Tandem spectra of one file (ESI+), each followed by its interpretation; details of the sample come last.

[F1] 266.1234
(97.029,1223) C5H5O2+,
(98.061,2722) C5H8NO+,
(116.070,872) C5H10NO2+,
(122.072,1240),
(128.072,1400) C6H10NO2+,
(136.062,10000) C4H10NO4+,
(182.081,1299) C9H12NO3+ (CH8O4 lost),
(194.081,1013) C10H12NO3+ (H8O4 lost),
(230.102,2668) C10H16NO5+ (2 H2O lost),
(248.113,4570) C10H18NO6+ (H2O lost)
-> Ion C10H20NO7+, likely [M+H]+ of C10H19NO7; structure open. RT 0.3 min.
Structure candidates for C10H19NO7 [M+H]+, most likely first: 1-[(3-carboxypropyl)amino]-1-deoxy-fructofuranose, O=C(O)CCCNCC1(O)OC(CO)C(O)C1O, p=0.19 | O=C(O)CCCNCC1(O)OCC(O)C(O)C1O, p=0.07 | O=CC(NCCCC(=O)O)C(O)C(O)C(O)CO (in silico), p=0.04 | O=C(O)CCCNC1C(O)OC(CO)C(O)C1O, p=0.04 | not listed, p=0.66

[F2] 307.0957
(84.046,3801) C4H6NO+,
(88.041,1234) C3H6NO2+,
(130.050,10000) C5H8NO3+,
(131.053,553),
(136.076,689) C8H10NO+,
(154.050,3135) C7H8NO3+,
(171.076,1620) C7H11N2O3+,
(178.052,488) C6H12NO3S+,
(200.055,714) C8H10NO5+,
(217.082,1447) C8H13N2O5+ (C3H6OS lost)
-> The ion is C11H19N2O6S+. Likely class: Carboxylic acids and derivatives. RT 0.3 min.
Structure candidates for C11H18N2O6S [M+H]+, most likely first: Glutamyl-S-(C3H5)-Cysteine sulfoxide, CC=C[S+]([O-])CC(NC(=O)CCC(N)C(=O)O)C(=O)O, p=0.26 | not listed, p=0.74

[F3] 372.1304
(117.035,467) C8H5O+,
(135.045,1627) C8H7O2+,
(145.029,1131) C9H5O2+,
(163.039,10000) C9H7O3+,
(164.043,870),
(273.029,483)
-> Ion C16H22NO9+, likely [M+NH4]+ of C16H18O9; structure open. Likely class: Cinnamic acids and derivatives. RT 2.0 min.

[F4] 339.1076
(119.050,1099) C8H7O+,
(147.044,10000) C9H7O2+,
(148.048,1214),
(177.055,1372) C10H9O3+
-> Ion C16H19O8+, likely [M+H]+ of C16H18O8; structure open. RT 3.1 min.
Structure candidates for C16H18O8 [M+H]+, most likely first: 4-P-Coumaroylquinic acid, O=C(C=Cc1ccc(O)cc1)OC1C(O)CC(O)(C(=O)O)CC1O, p=0.06 | O=C(C=Cc1ccc(O)cc1)OC1CC(O)(C(=O)O)CC(O)C1O, p=0.06 | not listed, p=0.88

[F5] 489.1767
(137.060,10000) C8H9O2+,
(147.044,4368) C9H7O2+,
(161.059,3010) C10H9O2+,
(173.061,2023) C11H9O2+,
(216.124,1617),
(249.088,1599) C17H13O2+,
(251.107,1544) C17H15O2+,
(277.088,1593) C18H13O3+,
(279.100,1429) C18H15O3+,
(297.112,2883) C18H17O4+
-> The ion is C25H29O10+. RT 3.2 min.

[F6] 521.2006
(103.055,1135) C8H7+,
(131.049,10000) C9H7O+,
(132.052,1000),
(133.062,692),
(161.059,2338) C10H9O2+,
(163.075,2432) C10H11O2+
-> The ion is C26H33O11+. RT 3.3 min.

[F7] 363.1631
(109.031,494),
(109.101,2319) C8H13+,
(129.101,459),
(137.095,10000) C9H13O+,
(138.100,407),
(155.104,760),
(163.039,1389) C9H7O3+,
(165.090,2703) C10H13O2+,
(183.101,523) C10H15O3+,
(188.067,741)
-> The ion is C16H27O9+. RT 3.4 min.

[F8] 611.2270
(127.039,1851) C6H7O3+,
(133.065,1189) C9H9O+,
(137.058,10000) C8H9O2+,
(145.049,853) C6H9O4+,
(151.074,1006) C9H11O2+,
(163.074,4517) C10H11O2+,
(164.077,977),
(203.104,1445),
(295.129,1840),
(327.157,2004) C20H23O4+
-> Ion C29H39O14+, likely [M+H]+ of C29H38O14; structure open. RT 3.9 min.
Structure candidates for C29H38O14 [M+H]+, most likely first: COc1cc(CC(CO)C(COC2OC(COC(=O)CC(=O)O)C(O)C(O)C2O)Cc2ccc(O)c(OC)c2)ccc1O (in silico), p=0.18 | not listed, p=0.82

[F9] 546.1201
(135.043,553) C8H7O2+,
(141.018,615) C6H5O4+,
(145.027,548) C9H5O2+,
(163.038,10000) C9H7O3+ caffeoyl acylium,
(164.041,1161),
(169.012,5244) C7H5O5+,
(273.025,484),
(302.144,567),
(337.069,467),
(349.053,479)
-> [M+NH4]+, C25H20O13, O=C(C=Cc1ccc(O)c(O)c1)OC1C=C(C(=O)O)OC(C(=O)O)C1OC(=O)C=Cc1ccc(O)c(O)c1, 3,4-bis[[(E)-3-(3,4-dihydroxyphenyl)prop-2-enoyl]oxy]-3,4-dihydro-2H-pyran-2,6-dicarboxylic acid [level 2]. Class: Organic acids and derivatives / Carboxylic acids and derivatives. RT 4.1 min.

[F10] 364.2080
(100.075,1641) C5H10NO+,
(126.055,3706) C6H8NO2+,
(128.070,8169) C6H10NO2+,
(129.071,685),
(137.056,796),
(290.122,536),
(291.121,801) C16H19O5+ (C4H11N lost),
(300.191,775),
(346.199,10000) C20H28NO4+ (H2O lost),
(347.200,1768)
-> Ion C20H30NO5+, likely [M+H]+ of C20H29NO5; structure open. RT 4.2 min.
Structure candidates for C20H29NO5 [M+H]+, most likely first: C=C1CCC(O)C2(C)CCC3C(CN4CCCC4C(=O)O)C(=O)OC3C12, p=0.14 | CC1=C2C3OC(=O)C(CN4CCCC4C(=O)O)C3(O)CCC2(C)CCC1, p=0.05 | CC1=CC(O)C2C(CC(C)=CCC1)OC(=O)C2CN1CCCC1C(=O)O (in silico), p=0.05 | not listed, p=0.76

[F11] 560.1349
(135.043,678) C8H7O2+,
(141.017,846) C6H5O4+,
(145.026,1296),
(163.038,10000) C9H7O3+,
(164.041,1138),
(169.012,8228) C7H5O5+,
(170.013,897),
(177.053,7725) C10H9O3+,
(227.013,693),
(349.051,1127)
-> Ion C26H26NO13+, likely [M+NH4]+ of C26H22O13; structure open. RT 4.4 min.

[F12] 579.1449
(175.037,1644),
(340.056,2769),
(355.081,1501) C19H15O7+,
(368.085,1843),
(482.095,10000),
(483.100,3569),
(525.112,4290) C30H21O9+ (3 H2O lost),
(526.115,1377),
(543.125,8237) C30H23O10+ (2 H2O lost),
(544.131,2573)
-> Ion C30H27O12+, likely [M+H]+ of C30H26O12; structure open. RT 4.9 min.
Structure candidates for C30H26O12 [M+H]+, most likely first: COc1cc(O)c(C(=O)O)c(-c2c(C)cc(O)c(O)c2-c2c(O)c(O)cc(C)c2-c2cc(OC)cc(O)c2C(=O)O)c1, p=0.15 | COc1cc(C=CC(=O)O)cc(C(=Cc2cc(OC)c(O)c(-c3cc(C=CC(=O)O)cc(OC)c3O)c2)C(=O)O)c1O, p=0.13 | not listed, p=0.72

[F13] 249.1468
(105.070,6270) C8H9+,
(119.085,4077) C9H11+,
(129.069,4072) C10H9+,
(131.085,6924) C10H11+,
(142.076,3455),
(143.084,10000) C11H11+,
(145.101,4983) C11H13+,
(157.099,5503),
(159.118,4019) C12H15+ (C3H6O3 lost),
(185.131,6592) C14H17+ (CH2O2 + H2O lost)
-> Ion C15H21O3+, likely [M+H]+ of C15H20O3; structure open. Likely class: Prenol lipids. RT 5.3 min.

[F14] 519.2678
(271.129,10000) C15H20NaO3+,
(272.132,1909),
(289.139,2947) C15H22NaO4+,
(290.141,431)
-> The ion is C30H40NaO6+. RT 5.3 min.

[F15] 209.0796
(103.055,1072) C8H7+,
(107.050,972) C7H7O+,
(135.081,2233) C9H11O+ (C2H2O3 lost),
(139.074,1322),
(148.050,961),
(163.075,10000) C10H11O2+ (CH2O2 lost),
(169.075,2837),
(191.070,7173) C11H11O3+ (H2O lost),
(192.072,969),
(193.075,2452)
-> Ion C11H13O4+, likely [M+H]+ of C11H12O4; structure open. Likely class: Benzopyrans. RT 5.3 min.

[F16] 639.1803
(103.055,880) C8H7+,
(121.028,2384),
(131.049,10000) C9H7O+,
(132.052,1532),
(147.044,1051),
(161.059,3479),
(163.075,4565),
(179.069,1165),
(185.058,768) C10H10NaO2+,
(339.083,761)
-> Ion C34H32NaO11+, likely [M+Na]+ of C34H32O11; structure open. Likely class: Furanoid lignans. RT 5.8 min.
Structure candidates for C34H32O11 [M+Na]+, most likely first: COc1cc(C(O)C(COC(=O)c2ccc(O)cc2)Oc2ccc(C=CCOC(=O)c3ccc(O)cc3)cc2OC)ccc1O (in silico), p=0.16 | COc1ccc(C(O)C(COC(=O)c2ccc(O)cc2)Oc2ccc(C=CCOC(=O)c3ccc(O)cc3)cc2OC)cc1O (in silico), p=0.08 | not listed, p=0.76

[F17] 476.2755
(79.056,469) C6H7+,
(81.073,728),
(93.070,706) C7H9+,
(109.102,1025) C8H13+,
(121.102,991) C9H13+,
(133.098,612),
(184.072,1804) C5H15NO4P+,
(305.268,555) C17H37O4+,
(335.257,10000) C21H35O3+,
(336.259,2874)
-> The ion is C23H43NO7P+. Likely class: Glycerophospholipids. RT 6.4 min.

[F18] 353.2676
(93.071,2598) C7H9+,
(95.086,4819) C7H11+,
(107.086,2961) C8H11+,
(109.102,3303) C8H13+,
(121.102,3870) C9H13+,
(135.116,4048) C10H15+,
(145.100,2507) C11H13+,
(149.132,3787) C11H17+,
(173.132,2639) C13H17+,
(261.221,10000) C18H29O+ (C3H8O3 lost)
-> Lipid MG 18:3 (C21H36O4, [M+H]+); chains and positions are not fixed. RT 6.8 min.

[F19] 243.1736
(91.055,5566) C7H7+,
(115.054,10000) C9H7+,
(116.062,2798),
(117.070,2421) C9H9+,
(128.062,2053),
(129.070,4058) C10H9+,
(131.086,2505) C10H11+,
(141.069,2120) C11H9+,
(145.064,1945) C10H9O+ (C7H14 lost),
(243.173,3606) C17H23O+ (precursor)
-> The ion is C17H23O+. RT 7.0 min.

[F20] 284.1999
(130.065,4678) C9H8N+,
(131.072,734),
(156.081,8809) C11H10N+,
(157.088,10000),
(158.095,1876),
(170.096,2335) C12H12N+,
(171.102,573),
(184.075,754) C12H10NO+,
(256.206,820) C18H26N+ (CO lost),
(284.200,7671) C19H26NO+ (precursor)
-> Ion C19H26NO+, likely [M+H]+ of C19H25NO; structure open. RT 7.0 min.

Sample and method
Source given for the study: food metagenome
Acquired on: maXis
Study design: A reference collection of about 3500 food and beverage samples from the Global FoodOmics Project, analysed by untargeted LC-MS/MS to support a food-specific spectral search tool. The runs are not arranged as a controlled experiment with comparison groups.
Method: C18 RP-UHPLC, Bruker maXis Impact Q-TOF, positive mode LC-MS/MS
Material: food and beverage
Extract: ethanol
Data set: Global Foodomics dataset 3500
